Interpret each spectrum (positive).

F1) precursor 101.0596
- vs (> 70 %): 55.0547 [C4H7+]
- s (30–70 %): 56.0500	101.0597 [precursor]
- m (10–30 %): 59.0496 [C3H7O+]	83.0492 [C5H7O+]
- w (≤ 10 %): 56.9652	72.0810	84.0445	84.0809
Result: Likely formula C5H8O2 ([M+H]+, ion C5H9O2+). Confidence 0.98. It comes off at 0.3 min.
Chance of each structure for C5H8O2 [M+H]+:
5-valerolactone, O=C1CCCCO1 (0.25)
4-pentenoic acid, C=CCCC(=O)O (0.05)
Gamma-Valerolactone, CC1CCC(=O)O1 (0.05)
Glutaraldehyde, O=CCCCC=O (0.03)
other (0.62)

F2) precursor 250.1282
- vs (> 70 %): 186.1124 [C9H16NO3+]	232.1179 [C10H18NO5+]
- s (30–70 %): 214.1073 [C10H16NO4+]
- m (10–30 %): 72.0810	168.1019 [C9H14NO2+]	196.0967 [C10H14NO3+]	204.1231 [C9H18NO4+]
- w (≤ 10 %): 84.0808 [C5H10N+]	118.0862	131.0577	136.0481	150.0913 [C9H12NO+]	250.1284 [precursor]
Result: Level 3: related to the [M+H]+ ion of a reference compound, CC(C)CC(NC(C=O)C(O)C(O)C(O)CO)C(=O)O, with -C2H4O (-44.0262 Da). So [M+H]+ of C10H19NO6. Treat the relationship as a lead only. It comes off at 0.3 min.

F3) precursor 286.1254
- vs (> 70 %): 286.1246 [precursor]
- s (30–70 %): 196.0944 [C8H15NNaO3+]
- m (10–30 %): 113.0209 [C3H6NaO3+]	154.0838 [C6H13NNaO2+]	171.0503	173.0785 [C6H14NaO4+]
- w (≤ 10 %): 70.0654 [C4H8N+]	84.0808 [C5H10N+]	86.0965 [C5H12N+]	104.0527	110.0713	112.0870	116.0704 [C5H10NO2+]	132.1020 [C6H14NO2+]	133.0317	137.0460	150.0585	152.0570	155.1292	156.0763	172.0580 [C5H11NNaO4+]	188.1049	201.0545	206.1152 [C10H17NNaO2+]	226.1044 [C9H17NNaO4+]	240.1346	250.1053	268.1151 [C11H19NNaO5+]
Result: Composition C11H21NNaO6+; not identified further. Likely class: Carboxylic acids and derivatives. Confidence 0.94. It comes off at 0.3 min.

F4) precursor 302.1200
- vs (> 70 %): 302.1204 [precursor]
- s (30–70 %): 182.0789 [C7H13NNaO3+]
- m (10–30 %): 140.0684 [C5H11NNaO2+]	143.0315 [C4H8NaO4+]
- w (≤ 10 %): 56.9652	70.0655 [C4H8N+]	72.0811 [C4H10N+]	84.0809 [C5H10N+]	86.0966 [C5H12N+]	100.0760 [C5H10NO+]	113.0205 [C3H6NaO3+]	114.0662	116.0707 [C5H10NO2+]	132.1018 [C6H14NO2+]	136.0479	152.0699 [C8H10NO2+]	158.1173 [C8H16NO2+]	163.0274	186.0880	201.0617	202.0678 [C6H13NNaO5+]	204.0991	212.0878	222.1085	224.0806	227.0083	266.0995	284.1107 [C11H19NNaO6+]
Result: Likely formula C11H21NO7 ([M+Na]+, ion C11H21NNaO7+). Confidence 0.93. It comes off at 0.3 min.
Chance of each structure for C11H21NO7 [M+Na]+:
CC(C)C(NC(C=O)C(O)C(O)C(O)CO)C(=O)O (0.14)
CC(C)C(NC1OC(CO)C(O)C(O)C1O)C(=O)O (0.08)
other (0.78)

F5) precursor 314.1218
- vs (> 70 %): 250.1072 [C13H16NO4+]	278.1019 [C14H16NO5+]	296.1124 [C14H18NO6+]
- s (30–70 %): 136.0757 [C8H10NO+]	149.0601 [C9H9O2+]	165.0547 [C9H9O3+]
- m (10–30 %): 70.0655 [C4H8N+]	86.0967 [C5H12N+]	107.0491 [C7H7O+]	114.0550 [C5H8NO2+]	123.0440 [C7H7O2+]	131.0577	132.1019 [C6H14NO2+]	147.0440 [C9H7O2+]	148.0758 [C9H10NO+]	154.0498 [C7H8NO3+]	223.1416	268.1176 [C13H18NO5+]	269.0305
- w (≤ 10 %): 56.9653	84.0808 [C5H10N+]	108.0444 [C6H6NO+]	119.0490 [C8H7O+]	132.0654 [C5H10NO3+]	182.0813 [C9H12NO3+]	202.0382	207.0546	214.0853 [C13H12NO2+]
Result: Likely formula C14H19NO7 ([M+H]+, ion C14H20NO7+). Likely class: Carboxylic acids and derivatives. Confidence 0.97. It comes off at 0.4 min.
Chance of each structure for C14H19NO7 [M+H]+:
O=C(O)C(Cc1ccc(O)cc1)NCC1(O)OCC(O)C1O (in silico) (0.13)
O=C(O)C(Cc1ccc(O)cc1)NCC(=O)C(O)C(O)CO (in silico) (0.06)
other (0.81)

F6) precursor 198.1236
- vs (> 70 %): 166.0975 [C8H12N3O+]
- s (30–70 %): 85.0649 [C5H9O+]	114.0662 [C4H8N3O+]	198.1237 [precursor]
- m (10–30 %): 174.9847
- w (≤ 10 %): 126.0437	138.1025 [C7H12N3+]	152.0818 [C7H10N3O+]	175.0276
Result: Composition C9H16N3O2+; not identified further. Confidence 0.93. It comes off at 0.4 min.

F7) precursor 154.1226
- vs (> 70 %): 97.0648 [C6H9O+]	137.1073	154.1227 [precursor]
- s (30–70 %): 58.0656 [C3H8N+]
- m (10–30 %): 56.9652	113.9637	122.0964 [C8H12N+]	124.1121 [C8H14N+]
- w (≤ 10 %): 72.9374	95.0603	95.0855 [C7H11+]	98.0682	108.0808 [C7H10N+]	109.1012 [C8H13+]	112.0505	122.0838	130.0214	130.9819	131.9741	136.0760	136.1121 [C9H14N+]	149.0122	150.0074
Result: Composition C9H16NO+; not identified further. Confidence 0.96. It comes off at 0.5 min.

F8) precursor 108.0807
- vs (> 70 %): 108.0807 [precursor]
- m (10–30 %): 91.0542 [C7H7+]	93.0573 [C6H7N+•]
- w (≤ 10 %): 56.9652	65.0389 [C5H5+]	84.0150
Result: Likely formula C7H9N ([M+H]+, ion C7H10N+). Likely class: Benzene and substituted derivatives. Confidence 0.99. It comes off at 0.6 min.
Chance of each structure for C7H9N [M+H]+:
4-Methylaniline, Cc1ccc(N)cc1 (0.19)
o-Toluidine, Cc1ccccc1N (0.15)
other (0.66)

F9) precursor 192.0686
- vs (> 70 %): 104.0528 [C4H10NS+]	144.0655 [C6H10NO3+]
- s (30–70 %): 56.0499 [C3H6N+]	98.0600 [C5H8NO+]	133.0317 [C5H9O2S+]	150.0584 [C5H12NO2S+]
- m (10–30 %): 61.0111 [C2H5S+]	84.9597	146.0633 [C6H12NOS+]
- w (≤ 10 %): 56.9652	87.0441	102.0550 [C4H8NO2+]
Result: [M+H]+ of N-acetyl-dl-methionine (C7H13NO3S); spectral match. CSCCC(N=C(C)O)C(=O)O The spectrum does not separate it from CCCC(=O)NC(CS)C(=O)O. Class: Carboxylic acids and derivatives. It comes off at 0.8 min.

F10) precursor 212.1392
- vs (> 70 %): 166.0975 [C8H12N3O+]
- s (30–70 %): 99.0804 [C6H11O+]	114.0662 [C4H8N3O+]	212.1389 [precursor]
- m (10–30 %): 71.0494 [C4H7O+]	111.0916 [C6H11N2+]
- w (≤ 10 %): 84.9598	138.1025 [C7H12N3+]
Result: Composition C10H18N3O2+; not identified further. Confidence 0.97. It comes off at 1.1 min.

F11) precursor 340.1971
- vs (> 70 %): 102.0549 [C4H8NO2+]
- s (30–70 %): 89.0597 [C4H9O2+]
- m (10–30 %): 87.0442 [C4H7O2+]	101.0597 [C5H9O2+]	133.0859	312.8766	340.1950 [precursor]
- w (≤ 10 %): 73.0287 [C3H5O2+]
Result: Likely formula C14H29NO8 ([M+H]+, ion C14H30NO8+). Likely class: Carboxylic acids and derivatives. Confidence 0.97. It comes off at 1.8 min.
Chance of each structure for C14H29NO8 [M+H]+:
NC(=O)COCCOCCOCCOCCOCCOCCO (0.30)
CNC(=O)OCCOCCOCCOCCOCCOCCO (0.18)
NCC(=O)OCCOCCOCCOCCOCCOCCO (0.17)
other (0.35)

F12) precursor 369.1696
- vs (> 70 %): 193.0651 [C14H9O+]
- s (30–70 %): 351.1596 [C22H23O4+]
- m (10–30 %): 121.0076	123.0232	149.0389	263.1067 [C18H15O2+]
- w (≤ 10 %): 89.0597	137.0388	147.0232	219.0809 [C16H11O+]	352.1630
Result: Precursor ion composition C22H25O5+; no structure assigned. It comes off at 2.2 min.

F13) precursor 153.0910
- vs (> 70 %): 93.0699 [C7H9+]	111.0804 [C7H11O+]
- s (30–70 %): 56.9653	91.0543 [C7H7+]	111.0441 [C6H7O2+]
- m (10–30 %): 102.0220	124.0394	125.0598 [C7H9O2+]	126.0438	130.0168	153.0908 [precursor]
- w (≤ 10 %): 65.0389 [C5H5+]	79.0180 [C5H3O+]	84.9598	93.0336 [C6H5O+]	95.0492 [C6H7O+]	95.0603	107.0856 [C8H11+]	108.0808	111.9683	117.0381	118.0464	126.0913	129.0203	131.0014	136.0755	148.0271	149.0124
Result: Composition C9H13O2+; not identified further. Confidence 1.00. It comes off at 2.3 min.

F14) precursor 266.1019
- vs (> 70 %): 130.0499 [C5H8NO3+]
- s (30–70 %): 84.0445 [C4H6NO+]	91.0542 [C7H7+ benzyl/tropylium]	148.0604 [C5H10NO4+ from *NC(CCC(=O)O)C(=O)O]
- m (10–30 %): 102.0549 [C4H8NO2+]
Result: N-Phenylacetylglutamic acid, C13H15NO5, [M+H]+, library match (level 2). SMILES O=C(O)CCC(NC(=O)Cc1ccccc1)C(=O)O Isomers are not excluded. Class: Organic acids and derivatives > Carboxylic acids and derivatives. It comes off at 2.3 min.

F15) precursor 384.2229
- vs (> 70 %): 102.0550 [C4H8NO2+]
- s (30–70 %): 89.0598 [C4H9O2+]
- m (10–30 %): 133.0860	384.2228 [precursor]
- w (≤ 10 %): 73.0286 [C3H5O2+]	87.0441 [C4H7O2+]
Result: Likely formula C16H33NO9 ([M+H]+, ion C16H34NO9+). Likely class: Carboxylic acids and derivatives. Confidence 0.99. It comes off at 2.3 min.
Chance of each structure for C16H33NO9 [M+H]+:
CNC(=O)OCCOCCOCCOCCOCCOCCOCCO (0.24)
NC(=O)COCCOCCOCCOCCOCCOCCOCCO (in silico) (0.12)
other (0.64)

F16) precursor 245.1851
- vs (> 70 %): 86.0965 [C5H12N+]
- w (≤ 10 %): 97.0761 [C5H9N2+]	224.0644	234.9521	245.1849 [precursor]
Result: Likely formula C12H24N2O3 ([M+H]+, ion C12H25N2O3+). Likely class: Carboxylic acids and derivatives. Confidence 0.95. It comes off at 2.4 min.
Chance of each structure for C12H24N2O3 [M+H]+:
Isoleucylisoleucine, CCC(C)C(N)C(=O)NC(C(=O)O)C(C)CC (0.06)
Leucylleucine, CC(C)CC(N)C(=O)NC(CC(C)C)C(=O)O (0.05)
H-Leu-Ile-OH, CCC(C)C(NC(=O)C(N)CC(C)C)C(=O)O (0.05)
H-Ile-Leu-OH, CCC(C)C(N)C(=O)NC(CC(C)C)C(=O)O (0.04)
other (0.80)

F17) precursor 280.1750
- vs (> 70 %): 113.0597 [C6H9O2+]
- s (30–70 %): 120.0808	234.9514
- m (10–30 %): 257.9674
- w (≤ 10 %): 86.0965	89.0597 [C4H9O2+]	121.0842	157.0860	245.1382 [C12H21O5+]
Result: Composition C12H26NO6+; not identified further. Confidence 0.96. It comes off at 2.5 min.

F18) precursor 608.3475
- vs (> 70 %): 89.0597 [C4H9O2+]
- s (30–70 %): 133.0859
- m (10–30 %): 177.1122 [C8H17O4+]	459.2800 [C20H43O11+]
- w (≤ 10 %): 87.0441 [C4H7O2+]
Result: Likely formula C25H50O15 ([M+NH4]+, ion C25H54NO15+). Likely class: Organooxygen compounds. Confidence 0.93. It comes off at 2.7 min.
Chance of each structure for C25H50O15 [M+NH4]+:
OCCOCCOCCOCCOCCOCCOCCOCCOCCOCCOC1OCC(O)C(O)C1O (in silico) (0.13)
OCCOCCOCCOCCOCCOCCOCCOCCOCCOCCOC1OC(CO)C(O)C1O (in silico) (0.06)
O=C(O)OCCOCCOCCOCCOCCOCCOCCOCCOCCOCCOCCOCCO (0.04)
other (0.77)

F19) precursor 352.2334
- vs (> 70 %): 89.0598 [C4H9O2+]	113.0597 [C6H9O2+]
- s (30–70 %): 115.0753 [C6H11O2+]
- m (10–30 %): 73.0286 [C3H5O2+]	87.0441 [C4H7O2+]	133.0860	181.0966	182.1002	271.1298	289.1636 [C14H25O6+]
- w (≤ 10 %): 81.0701 [C6H9+]	84.0807 [C5H10N+]	86.0600 [C4H8NO+]	95.0492 [C6H7O+]	124.0755 [C7H10NO+]	126.0912 [C7H12NO+]	164.0706 [C9H10NO2+]	182.0815 [C9H12NO3+]
Result: Composition C16H34NO7+; not identified further. Another ion of the same compound would help confirm this. Confidence 0.92. It comes off at 2.8 min.

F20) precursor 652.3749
- vs (> 70 %): 89.0597 [C4H9O2+]
- s (30–70 %): 133.0858
- m (10–30 %): 87.0441 [C4H7O2+]	177.1124 [C8H17O4+]
- w (≤ 10 %): 271.1302	503.3047 [C22H47O12+]
Result: Likely formula C27H54O16 ([M+NH4]+, ion C27H58NO16+). Likely class: Organooxygen compounds. Confidence 0.95. It comes off at 2.8 min.
Chance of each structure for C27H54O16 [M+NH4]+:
OCCOCCOCCOCCOCCOCCOCCOCCOCCOCCOCCOC1OCC(O)C(O)C1O (in silico) (0.13)
OCCOCCOCCOCCOCCOCCOCCOCCOCCOCCOCCOC1OC(CO)C(O)C1O (in silico) (0.03)
COC(=O)C(O)C(O)COCCOCCOCCOCCOCCOCCOCCOCCOCCOCCOCCO (in silico) (0.03)
other (0.81)

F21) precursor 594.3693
- vs (> 70 %): 89.0597 [C4H9O2+]
- s (30–70 %): 87.0441 [C4H7O2+]	133.0859
- m (10–30 %): 90.0630	131.0703 [C6H11O3+]	177.1122 [C8H17O4+]
- w (≤ 10 %): 59.0496	91.0637	103.0753 [C5H11O2+]	134.0892	175.0964 [C8H15O4+]
Result: Level 3: related to the [M+NH4]+ ion of dodecaethylene glycol, OCCOCCOCCOCCOCCOCCOCCOCCOCCOCCOCCOCCO, with +CH2O (+30.0106 Da). Likely C25H52O14, observed as [M+NH4]+. The link is tentative. It comes off at 3.0 min.

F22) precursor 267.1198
- vs (> 70 %): 267.1199 [precursor]
- s (30–70 %): 207.0992 [C10H16NaO3+]
- m (10–30 %): 125.0961 [C8H13O+]
- w (≤ 10 %): 81.0700 [C6H9+]	107.0491 [C7H7O+]	107.0855 [C8H11+]	185.1171 [C10H17O3+]	208.1024	244.9357	253.1183
Result: Likely formula C12H20O5 ([M+Na]+, ion C12H20NaO5+). Confidence 0.97. It comes off at 3.7 min.
Chance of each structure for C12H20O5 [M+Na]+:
[(3R,5R,6S)-5-acetyloxy-2,4,6-trimethyloxan-3-yl] acetate, CC(=O)OC1C(C)OC(C)C(OC(C)=O)C1C (0.10)
[(4S,5R)-2-acetyloxy-4,5,6-trimethyloxan-3-yl] acetate, CC(=O)OC1OC(C)C(C)C(C)C1OC(C)=O (0.08)
CC(=O)OC1C(C)OC(C)C(C)C1OC(C)=O (0.06)
(4-acetyloxy-3,6-dimethyloxan-2-yl)methyl acetate, CC(=O)OCC1OC(C)CC(OC(C)=O)C1C (0.05)
CC(=O)OC1OC(C)C(OC(C)=O)C(C)C1C (0.05)
other (0.66)

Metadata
Sample origin: Homo sapiens
Acquired on: Q Exactive
Study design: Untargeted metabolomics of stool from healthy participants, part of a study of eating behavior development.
Clinical group: healthy
Method: C18 RP-UHPLC, Q Exactive, positive mode
Extract: ethanol-water (9:1)
Material: stool
Data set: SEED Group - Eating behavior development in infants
